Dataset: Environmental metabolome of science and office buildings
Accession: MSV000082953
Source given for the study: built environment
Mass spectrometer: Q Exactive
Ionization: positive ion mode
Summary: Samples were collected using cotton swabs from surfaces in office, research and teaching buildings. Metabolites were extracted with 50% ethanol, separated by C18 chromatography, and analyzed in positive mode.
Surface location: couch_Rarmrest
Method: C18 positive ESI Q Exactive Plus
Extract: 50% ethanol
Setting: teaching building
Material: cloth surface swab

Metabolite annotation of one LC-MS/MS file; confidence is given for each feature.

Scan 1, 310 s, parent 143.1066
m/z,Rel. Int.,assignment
55.0545,28,C4H7+ (C4H8O2 lost)
57.0700,9,C4H9+ (C4H6O2 lost)
69.0335,17,C4H5O+ (C4H10O lost)
71.0491,100,C4H7O+ (C4H8O lost)
73.0647,19,C4H9O+ (C4H6O lost)
81.0699,12,C6H9+ (C2H6O2 lost)
83.0490,21,C5H7O+ (C3H8O lost)
83.0855,18,C6H11+ (C2H4O2 lost)
84.0444,10,
85.0284,12,C4H5O2+ (C4H10 lost)
85.0647,57,C5H9O+ (C3H6O lost)
97.0285,17,
97.0647,17,C6H9O+ (C2H6O lost)
97.1012,38,C7H13+ (CH2O2 lost)
98.0600,45,
98.0964,9,
107.0854,49,C8H11+ (2 H2O lost)
120.0235,38,
125.0233,73,
125.0593,9,
125.0959,49,C8H13O+ (H2O lost)
143.1067,29,C8H15O2+ precursor
Ion formula C8H15O2+; adduct and structure open. (p = 1.00)

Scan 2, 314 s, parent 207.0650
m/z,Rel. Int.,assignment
84.9596,25,
91.0541,4,C7H7+
102.9701,6,
119.0490,14,C8H7O+ (C3H4O3 lost)
120.9808,3,
121.0647,3,C8H9O+ (C3H2O3 lost)
123.0803,3,C8H11O+ (C3O3 lost)
125.9860,5,
136.0517,4,C8H8O2+•
137.0597,3,C8H9O2+ (C3H2O2 lost)
143.9966,14,
147.0438,18,C9H7O2+ (C2H4O2 lost)
149.0596,3,C9H9O2+ (C2H2O2 lost)
149.0959,6,
151.0752,12,C9H11O2+ (C2O2 lost)
164.0465,18,C9H8O3+•
167.0125,6,
174.0308,3,C10H6O3+•
177.0545,3,C10H9O3+ (CH2O lost)
179.0700,28,C10H11O3+ (CO lost)
192.0414,9,C10H8O4+•
207.0649,100,C11H11O4+ precursor
C11H11O4+; most likely C11H10O4 as [M+H]+. No structure assigned. (p = 0.96)

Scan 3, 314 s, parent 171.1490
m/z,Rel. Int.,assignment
55.0545,4,C4H7+
69.0699,3,C5H9+
72.0443,33,C3H6NO+ (C6H13N lost)
83.0854,11,C6H11+ (C3H8N2O lost)
84.0443,16,C4H6NO+ (C5H13N lost)
89.0708,62,C3H9N2O+ (C6H10 lost)
93.0698,4,C7H9+ (C2H10N2O lost)
97.0075,5,
100.1120,2,
107.0854,5,C8H11+ (CH8N2O lost)
109.1010,3,C8H13+ (CH6N2O lost)
111.0802,3,C7H11O+ (C2H8N2 lost)
120.0233,4,
125.0960,5,C8H13O+ (CH6N2 lost)
130.0077,5,
130.0497,30,
130.9664,3,
148.0182,11,
148.9768,11,
153.0909,5,
154.1223,3,C9H16NO+ (NH3 lost)
171.1490,100,C9H19N2O+ precursor
C9H19N2O+; most likely C9H18N2O as [M+H]+. No structure assigned. (p = 0.91).
Chance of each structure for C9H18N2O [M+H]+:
14% 3-Cyclohexyl-1,1-dimethylurea, CN(C)C(=O)NC1CCCCC1
86% none of these

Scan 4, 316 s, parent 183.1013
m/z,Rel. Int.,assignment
71.0491,9,C4H7O+
81.0698,16,C6H9+
93.0698,26,C7H9+ (C3H6O3 lost)
95.0491,56,C6H7O+ (C4H8O2 lost)
95.0854,30,C7H11+ (C3H4O3 lost)
97.0648,23,C6H9O+ (C4H6O2 lost)
99.0440,37,C5H7O2+ (C5H8O lost)
109.1011,13,C8H13+ (C2H2O3 lost)
113.9637,32,
119.0855,14,C9H11+ (CH2O2 + H2O lost)
123.0440,100,C7H7O2+ (C3H8O lost)
123.0803,48,C8H11O+ (C2H4O2 lost)
125.0596,59,C7H9O2+ (C3H6O lost)
131.9742,23,
137.0961,37,C9H13O+ (CH2O2 lost)
140.0468,22,C7H8O3+•
147.0803,19,C10H11O+ (2 H2O lost)
155.0701,39,C8H11O3+ (C2H4 lost)
155.1064,14,C9H15O2+ (CO lost)
159.9689,14,
165.0908,68,C10H13O2+ (H2O lost)
183.1015,37,C10H15O3+ precursor
Ion formula C10H15O3+; adduct and structure open. (p = 1.00)

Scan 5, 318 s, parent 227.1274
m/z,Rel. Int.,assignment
67.0543,19,C5H7+
71.0491,19,C4H7O+
81.0698,21,C6H9+
83.0854,24,C6H11+
93.0698,19,C7H9+
95.0854,38,C7H11+
97.1011,33,C7H13+
99.0440,17,C5H7O2+
100.1120,59,
107.0854,23,C8H11+
109.1011,62,C8H13+
121.1010,17,C9H13+
123.0803,29,C8H11O+
125.0959,48,C8H13O+
127.1117,25,C8H15O+
151.1116,30,C10H15O+ (C2H4O3 lost)
167.0701,58,C9H11O3+ (C3H8O lost)
175.1478,19,
177.0542,25,
189.1120,20,C9H17O4+ (C3H2 lost)
209.1501,33,
227.1270,100,C12H19O4+ precursor
Ion formula C12H19O4+; adduct and structure open. (p = 0.99)

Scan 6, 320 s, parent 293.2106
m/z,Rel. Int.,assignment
81.0699,43,C6H9+
93.0699,39,C7H9+
95.0491,38,C6H7O+
95.0854,40,C7H11+
99.0440,32,C5H7O2+
99.0803,27,C6H11O+
107.0854,44,C8H11+
109.1011,28,C8H13+
119.0853,29,C9H11+
121.1011,32,C9H13+
123.0804,40,C8H11O+
125.0962,25,C8H13O+
127.1116,29,C8H15O+
133.1011,37,C10H13+
135.0806,25,C9H11O+
137.0961,26,C9H13O+
147.1167,37,C11H15+
149.0960,32,C10H13O+
151.1117,40,C10H15O+
275.1645,27,
275.2003,70,C18H27O2+ (H2O lost)
293.2111,100,C18H29O3+ precursor
Ion formula C18H29O3+; adduct and structure open. (p = 1.00)

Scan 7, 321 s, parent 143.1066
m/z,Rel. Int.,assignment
55.0545,23,C4H7+ (C4H8O2 lost)
57.0701,9,C4H9+ (C4H6O2 lost)
69.0335,18,C4H5O+ (C4H10O lost)
69.0698,8,C5H9+ (C3H6O2 lost)
71.0491,100,C4H7O+ (C4H8O lost)
73.0648,14,C4H9O+ (C4H6O lost)
81.0699,13,C6H9+ (C2H6O2 lost)
83.0490,17,C5H7O+ (C3H8O lost)
83.0855,23,C6H11+ (C2H4O2 lost)
84.0445,12,
85.0282,14,C4H5O2+ (C4H10 lost)
85.0647,56,C5H9O+ (C3H6O lost)
97.0284,20,
97.0646,17,C6H9O+ (C2H6O lost)
97.1011,37,C7H13+ (CH2O2 lost)
98.0600,52,
98.0963,14,
107.0854,61,C8H11+ (2 H2O lost)
120.0235,30,
125.0233,76,
125.0959,57,C8H13O+ (H2O lost)
143.1065,32,C8H15O2+ precursor
Ion formula C8H15O2+; adduct and structure open. (p = 1.00)

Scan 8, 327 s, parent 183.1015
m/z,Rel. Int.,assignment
81.0698,16,C6H9+
93.0698,23,C7H9+ (C3H6O3 lost)
95.0491,59,C6H7O+ (C4H8O2 lost)
95.0854,34,C7H11+ (C3H4O3 lost)
97.0648,23,C6H9O+ (C4H6O2 lost)
99.0439,27,C5H7O2+ (C5H8O lost)
109.1011,14,C8H13+ (C2H2O3 lost)
113.9636,33,
119.0854,16,C9H11+ (CH2O2 + H2O lost)
123.0439,100,C7H7O2+ (C3H8O lost)
123.0803,52,C8H11O+ (C2H4O2 lost)
125.0596,60,C7H9O2+ (C3H6O lost)
131.9741,20,
137.0959,38,C9H13O+ (CH2O2 lost)
140.0467,20,C7H8O3+•
147.0802,18,C10H11O+ (2 H2O lost)
154.9901,10,
155.0701,42,C8H11O3+ (C2H4 lost)
155.1063,16,C9H15O2+ (CO lost)
159.9689,14,
165.0908,67,C10H13O2+ (H2O lost)
183.1015,38,C10H15O3+ precursor
Ion formula C10H15O3+; adduct and structure open. (p = 1.00)

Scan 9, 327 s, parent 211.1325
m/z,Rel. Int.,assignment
71.0491,13,C4H7O+
81.0698,12,C6H9+
85.0647,10,C5H9O+
93.0698,10,C7H9+
95.0854,15,C7H11+
99.0440,32,C5H7O2+
105.0334,50,C7H5O+
107.0854,12,C8H11+
109.0646,10,C7H9O+
109.1011,15,C8H13+
113.0595,9,C6H9O2+ (C6H10O lost)
133.1011,20,C10H13+ (C2H6O3 lost)
135.0803,11,C9H11O+ (C3H8O2 lost)
135.1166,15,C10H15+ (C2H4O3 lost)
149.0596,100,C9H9O2+ (C3H10O lost)
151.1115,10,C10H15O+ (C2H4O2 lost)
153.0907,19,C9H13O2+ (C3H6O lost)
170.0961,31,
175.1117,10,C12H15O+ (2 H2O lost)
175.1479,11,
193.1220,19,C12H17O2+ (H2O lost)
211.1306,14,C12H19O3+ precursor
Ion formula C12H19O3+; adduct and structure open. (p = 1.00)

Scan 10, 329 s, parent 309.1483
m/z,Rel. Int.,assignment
81.0698,28,C6H9+
93.0698,35,C7H9+
95.0855,23,C7H11+
105.0698,32,C8H9+
107.0491,70,C7H7O+
109.1012,24,C8H13+
133.0647,84,C9H9O+
135.0802,23,C9H11O+
137.0596,100,C8H9O2+
147.0440,33,C9H7O2+
147.0803,39,C10H11O+
161.0596,60,C10H9O2+
162.0674,97,C10H10O2+•
163.0752,32,C10H11O2+
185.0959,38,C13H13O+
229.0856,29,C14H13O3+ (C6H8 lost)
235.0750,71,C16H11O2+ (C4H10O lost)
249.1269,25,C18H17O+ (C2H4O2 lost)
255.1014,25,C16H15O3+ (C4H6 lost)
267.1015,34,C17H15O3+ (C3H6 lost)
277.1219,32,C19H17O2+ (CH4O lost)
291.1945,52,
Ion formula C20H21O3+; adduct and structure open. (p = 0.97)

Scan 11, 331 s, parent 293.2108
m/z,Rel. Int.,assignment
67.0543,17,C5H7+
71.0855,23,C5H11+
81.0699,24,C6H9+
93.0698,22,C7H9+
95.0491,34,C6H7O+
95.0855,27,C7H11+
99.0440,21,C5H7O2+
99.0804,36,C6H11O+
107.0855,27,C8H11+
109.1012,20,C8H13+
119.0855,19,C9H11+
121.1013,18,C9H13+
123.0803,20,C8H11O+
133.1011,19,C10H13+
137.0962,18,C9H13O+
149.0961,20,C10H13O+
151.1116,64,C10H15O+
159.1165,18,C12H15+
163.1116,30,C11H15O+
177.1271,19,C12H17O+
275.2006,50,C18H27O2+ (H2O lost)
293.2110,100,C18H29O3+ precursor
Ion formula C18H29O3+; adduct and structure open. (p = 1.00)

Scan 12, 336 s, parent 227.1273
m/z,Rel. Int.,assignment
55.0545,9,C4H7+
67.0543,11,C5H7+
69.0699,8,C5H9+
71.0491,7,C4H7O+
81.0699,11,C6H9+
83.0854,14,C6H11+
93.0698,8,C7H9+
95.0854,14,C7H11+
97.1011,28,C7H13+
100.1120,24,
107.0854,15,C8H11+
109.1011,27,C8H13+
121.1011,7,C9H13+
123.0803,11,C8H11O+
125.0960,39,C8H13O+
127.1117,8,C8H15O+
151.1114,10,C10H15O+ (C2H4O3 lost)
167.0702,7,C9H11O3+ (C3H8O lost)
189.1120,22,C9H17O4+ (C3H2 lost)
191.1428,6,
209.1533,11,
227.1273,100,C12H19O4+ precursor
Ion formula C12H19O4+; adduct and structure open. May be an in-source fragment. (p = 0.97)

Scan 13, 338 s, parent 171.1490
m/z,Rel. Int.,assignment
55.0545,3,C4H7+
69.0700,3,C5H9+
72.0443,31,C3H6NO+ (C6H13N lost)
83.0854,9,C6H11+ (C3H8N2O lost)
84.0443,15,C4H6NO+ (C5H13N lost)
89.0708,60,C3H9N2O+ (C6H10 lost)
93.0698,3,C7H9+ (C2H10N2O lost)
97.0075,3,
100.1119,3,C6H14N+ (C3H5NO lost)
107.0855,4,C8H11+ (CH8N2O lost)
109.1011,3,C8H13+ (CH6N2O lost)
111.0803,3,C7H11O+ (C2H8N2 lost)
120.0234,3,
125.0960,4,C8H13O+ (CH6N2 lost)
130.0078,3,
130.0498,27,
130.9661,2,
135.0806,2,
148.0181,7,
148.9769,7,
153.0909,4,
171.1490,100,C9H19N2O+ precursor
C9H19N2O+; most likely C9H18N2O as [M+H]+. No structure assigned. (p = 0.91).
Chance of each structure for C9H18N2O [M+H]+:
14% 3-Cyclohexyl-1,1-dimethylurea, CN(C)C(=O)NC1CCCCC1
86% none of these

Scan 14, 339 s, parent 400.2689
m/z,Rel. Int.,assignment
55.0545,24,C4H7+
67.0543,28,C5H7+
81.0699,16,C6H9+
83.0854,43,C6H11+
93.0698,15,C7H9+
95.0854,18,C7H11+
97.1011,41,C7H13+
98.0600,13,C5H8NO+
107.0854,20,C8H11+
109.1011,32,C8H13+
111.0803,22,C7H11O+
114.0548,13,C5H8NO2+
125.0959,56,C8H13O+
128.0704,56,C6H10NO2+
154.1224,30,C9H16NO+
175.0968,19,C8H15O4+
189.1118,31,C9H17O4+
227.1273,16,C12H19O4+
228.1592,63,C12H22NO3+
286.1647,14,C14H24NO5+
300.1800,25,C15H26NO5+
400.2709,100,C21H38NO6+ precursor
Ion formula C21H38NO6+; adduct and structure open. (p = 0.99)

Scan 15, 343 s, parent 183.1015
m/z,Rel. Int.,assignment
71.0491,15,C4H7O+
81.0698,20,C6H9+
93.0698,27,C7H9+ (C3H6O3 lost)
95.0491,60,C6H7O+ (C4H8O2 lost)
95.0854,34,C7H11+ (C3H4O3 lost)
97.0647,29,C6H9O+ (C4H6O2 lost)
99.0440,29,C5H7O2+ (C5H8O lost)
109.1010,13,C8H13+ (C2H2O3 lost)
113.9636,39,
119.0854,17,C9H11+ (CH2O2 + H2O lost)
123.0439,100,C7H7O2+ (C3H8O lost)
123.0803,55,C8H11O+ (C2H4O2 lost)
125.0596,69,C7H9O2+ (C3H6O lost)
131.9742,21,
137.0960,45,C9H13O+ (CH2O2 lost)
140.0467,23,C7H8O3+•
147.0803,18,C10H11O+ (2 H2O lost)
155.0701,38,C8H11O3+ (C2H4 lost)
155.1064,17,C9H15O2+ (CO lost)
159.9688,16,
165.0908,75,C10H13O2+ (H2O lost)
183.1015,45,C10H15O3+ precursor
Ion formula C10H15O3+; adduct and structure open. (p = 1.00)

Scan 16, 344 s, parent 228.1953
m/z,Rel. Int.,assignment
55.0544,20,C4H7+
67.0543,33,C5H7+
69.0699,24,C5H9+
71.0490,17,C4H7O+
81.0698,42,C6H9+
83.0854,48,C6H11+
93.0698,16,C7H9+
95.0854,96,C7H11+
97.1011,34,C7H13+
100.1120,46,C6H14N+
107.0854,18,C8H11+
109.1011,100,C8H13+
119.0854,17,C9H11+
123.0802,21,C8H11O+
125.0959,21,C8H13O+
133.1009,27,C10H13+ (C3H13NO2 lost)
149.1326,16,C11H17+ (C2H9NO2 lost)
151.1115,24,C10H15O+ (C3H11NO lost)
175.1480,57,C13H19+ (2 H2O + NH3 lost)
186.1852,18,C11H24NO+ (C2H2O lost)
193.1585,29,C13H21O+ (H2O + NH3 lost)
228.1973,17,C13H26NO2+ precursor
Ion formula C13H26NO2+; adduct and structure open. (p = 1.00)

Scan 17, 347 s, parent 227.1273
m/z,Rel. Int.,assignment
55.0545,7,C4H7+
67.0543,10,C5H7+
69.0699,4,C5H9+
79.0542,4,C6H7+
81.0698,6,C6H9+
83.0854,9,C6H11+
93.0699,5,C7H9+
95.0854,6,C7H11+
97.1011,26,C7H13+
100.1120,10,
107.0854,11,C8H11+
109.1011,15,C8H13+
123.0802,4,C8H11O+
125.0960,36,C8H13O+
127.1116,4,C8H15O+
135.0802,5,C9H11O+ (C3H8O3 lost)
151.1116,5,C10H15O+ (C2H4O3 lost)
153.0908,4,C9H13O2+ (C3H6O2 lost)
171.1014,5,C9H15O3+ (C3H4O lost)
189.1120,24,C9H17O4+ (C3H2 lost)
209.1532,4,
227.1274,100,C12H19O4+ precursor
Ion formula C12H19O4+; adduct and structure open. (p = 0.99)

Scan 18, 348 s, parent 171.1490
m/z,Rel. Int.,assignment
55.0545,4,C4H7+
67.0543,2,
69.0699,2,C5H9+
72.0444,33,C3H6NO+ (C6H13N lost)
83.0855,9,C6H11+ (C3H8N2O lost)
84.0444,18,C4H6NO+ (C5H13N lost)
89.0709,61,C3H9N2O+ (C6H10 lost)
93.0699,2,
97.0076,3,
97.1012,2,
100.1121,3,C6H14N+ (C3H5NO lost)
107.0855,4,C8H11+ (CH8N2O lost)
111.0804,3,C7H11O+ (C2H8N2 lost)
120.0235,3,
125.0958,3,C8H13O+ (CH6N2 lost)
130.0498,30,
130.9661,3,
135.0805,2,
148.0184,7,
148.9769,8,
153.0910,4,
171.1490,100,C9H19N2O+ precursor
C9H19N2O+; most likely C9H18N2O as [M+H]+. No structure assigned. (p = 0.91).
Chance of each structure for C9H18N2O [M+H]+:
14% 3-Cyclohexyl-1,1-dimethylurea, CN(C)C(=O)NC1CCCCC1
86% none of these

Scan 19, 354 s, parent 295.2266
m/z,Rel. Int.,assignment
59.0494,26,C3H7O+
67.0543,46,C5H7+
69.0699,28,C5H9+
71.0855,49,C5H11+
81.0698,64,C6H9+
83.0854,40,C6H11+
93.0698,47,C7H9+
95.0854,52,C7H11+
97.1010,32,C7H13+
99.0804,51,C6H11O+
107.0854,40,C8H11+
109.1011,42,C8H13+
111.0803,33,C7H11O+
119.0855,29,C9H11+
121.1012,34,C9H13+
125.0961,45,C8H13O+
133.1009,31,C10H13+
135.1167,25,C10H15+
147.1166,27,C11H15+
151.1116,47,C10H15O+
277.2156,100,C18H29O2+ (H2O lost)
295.2260,59,C18H31O3+ precursor
Ion formula C18H31O3+; adduct and structure open. (p = 1.00)

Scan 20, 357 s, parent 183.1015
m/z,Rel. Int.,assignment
81.0698,16,C6H9+
93.0698,26,C7H9+ (C3H6O3 lost)
95.0491,61,C6H7O+ (C4H8O2 lost)
95.0854,32,C7H11+ (C3H4O3 lost)
97.0647,23,C6H9O+ (C4H6O2 lost)
99.0440,23,C5H7O2+ (C5H8O lost)
109.1011,14,C8H13+ (C2H2O3 lost)
113.9636,27,
119.0854,16,C9H11+ (CH2O2 + H2O lost)
123.0440,100,C7H7O2+ (C3H8O lost)
123.0802,50,C8H11O+ (C2H4O2 lost)
125.0596,60,C7H9O2+ (C3H6O lost)
131.9742,16,
137.0961,38,C9H13O+ (CH2O2 lost)
140.0467,23,C7H8O3+•
141.0909,11,C8H13O2+ (C2H2O lost)
147.0803,20,C10H11O+ (2 H2O lost)
155.0701,40,C8H11O3+ (C2H4 lost)
155.1063,14,C9H15O2+ (CO lost)
159.9689,11,
165.0909,71,C10H13O2+ (H2O lost)
183.1016,43,C10H15O3+ precursor
Ion formula C10H15O3+; adduct and structure open. (p = 1.00)

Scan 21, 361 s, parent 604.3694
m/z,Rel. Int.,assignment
67.0543,14,C5H7+
81.0698,16,C6H9+
83.0855,23,C6H11+
95.0854,14,C7H11+
97.1011,25,C7H13+
107.0854,14,C8H11+
109.1011,22,C8H13+
111.0803,19,C7H11O+
123.1167,20,C9H15+
125.0960,47,C8H13O+
133.1009,13,C10H13+
175.0963,23,C8H15O4+
187.1331,16,C10H19O3+
189.1119,54,C9H17O4+
213.1119,46,C11H17O4+
227.1275,100,C12H19O4+
245.1378,13,C12H21O5+
383.2057,33,C20H31O7+
399.2373,42,C21H35O7+
401.2163,28,C20H33O8+
413.2528,27,C22H37O7+
569.3307,44,C30H49O10+ (H2O + NH3 lost)
C30H54NO11+; most likely C30H50O11 as [M+NH4]+. No structure assigned. (p = 0.99)

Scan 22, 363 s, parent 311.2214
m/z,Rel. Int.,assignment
55.0546,7,C4H7+
67.0543,13,C5H7+
69.0700,6,C5H9+
71.0856,11,C5H11+
81.0699,15,C6H9+
83.0855,8,C6H11+
93.0700,10,C7H9+
95.0492,7,C6H7O+
95.0855,16,C7H11+
97.1013,11,C7H13+
99.0803,13,C6H11O+
107.0854,12,C8H11+
109.1012,16,C8H13+
119.0856,8,C9H11+
121.1010,8,C9H13+
123.0802,8,C8H11O+
125.0961,15,C8H13O+
137.0960,16,C9H13O+
151.1115,7,C10H15O+
275.2004,20,C18H27O2+ (2 H2O lost)
293.2109,100,C18H29O3+ (H2O lost)
294.2141,11,
Ion formula C18H31O4+; adduct and structure open. (p = 1.00)

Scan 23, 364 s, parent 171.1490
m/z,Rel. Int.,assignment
55.0545,4,C4H7+
69.0700,2,
71.0491,2,
72.0444,27,C3H6NO+ (C6H13N lost)
83.0854,8,C6H11+ (C3H8N2O lost)
84.0443,15,C4H6NO+ (C5H13N lost)
89.0709,58,C3H9N2O+ (C6H10 lost)
93.0698,3,C7H9+ (C2H10N2O lost)
97.0075,2,
107.0855,3,C8H11+ (CH8N2O lost)
109.1010,2,C8H13+ (CH6N2O lost)
111.0441,2,
111.0804,2,
125.0961,4,C8H13O+ (CH6N2 lost)
130.0081,2,
130.0498,25,
130.9671,2,
135.0804,2,
148.0184,4,
148.9768,7,
153.0908,4,
171.1490,100,C9H19N2O+ precursor
C9H19N2O+; most likely C9H18N2O as [M+H]+. No structure assigned. (p = 0.92).
Chance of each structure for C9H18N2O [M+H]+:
14% 3-Cyclohexyl-1,1-dimethylurea, CN(C)C(=O)NC1CCCCC1
86% none of these

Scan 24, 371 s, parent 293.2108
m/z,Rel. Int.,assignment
67.0543,6,C5H7+
71.0856,13,C5H11+
81.0698,9,C6H9+
93.0699,7,C7H9+
95.0491,32,C6H7O+
95.0854,9,C7H11+
99.0804,13,C6H11O+
107.0855,8,C8H11+
109.0648,8,C7H9O+
109.1012,6,C8H13+
119.0854,6,C9H11+
121.1011,7,C9H13+
131.0853,6,C10H11+
147.0803,7,C10H11O+
149.0960,21,C10H13O+
151.1117,22,C10H15O+
163.1115,13,C11H15O+
223.1326,17,C13H19O3+ (C5H10 lost)
247.1689,8,C16H23O2+ (C2H6O lost)
275.1645,6,
275.2002,18,C18H27O2+ (H2O lost)
293.2107,100,C18H29O3+ precursor
Ion formula C18H29O3+; adduct and structure open. (p = 1.00)

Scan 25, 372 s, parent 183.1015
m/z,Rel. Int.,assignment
81.0698,19,C6H9+
93.0698,28,C7H9+ (C3H6O3 lost)
95.0491,56,C6H7O+ (C4H8O2 lost)
95.0855,34,C7H11+ (C3H4O3 lost)
97.0648,26,C6H9O+ (C4H6O2 lost)
99.0440,25,C5H7O2+ (C5H8O lost)
113.9636,31,
118.9673,16,
119.0854,18,C9H11+ (CH2O2 + H2O lost)
123.0440,100,C7H7O2+ (C3H8O lost)
123.0803,59,C8H11O+ (C2H4O2 lost)
125.0597,68,C7H9O2+ (C3H6O lost)
131.9742,17,
137.0961,44,C9H13O+ (CH2O2 lost)
140.0467,20,C7H8O3+•
141.9832,19,
147.0803,20,C10H11O+ (2 H2O lost)
155.0701,40,C8H11O3+ (C2H4 lost)
155.1064,16,C9H15O2+ (CO lost)
159.9690,15,
165.0909,81,C10H13O2+ (H2O lost)
183.1015,39,C10H15O3+ precursor
Ion formula C10H15O3+; adduct and structure open. (p = 1.00)
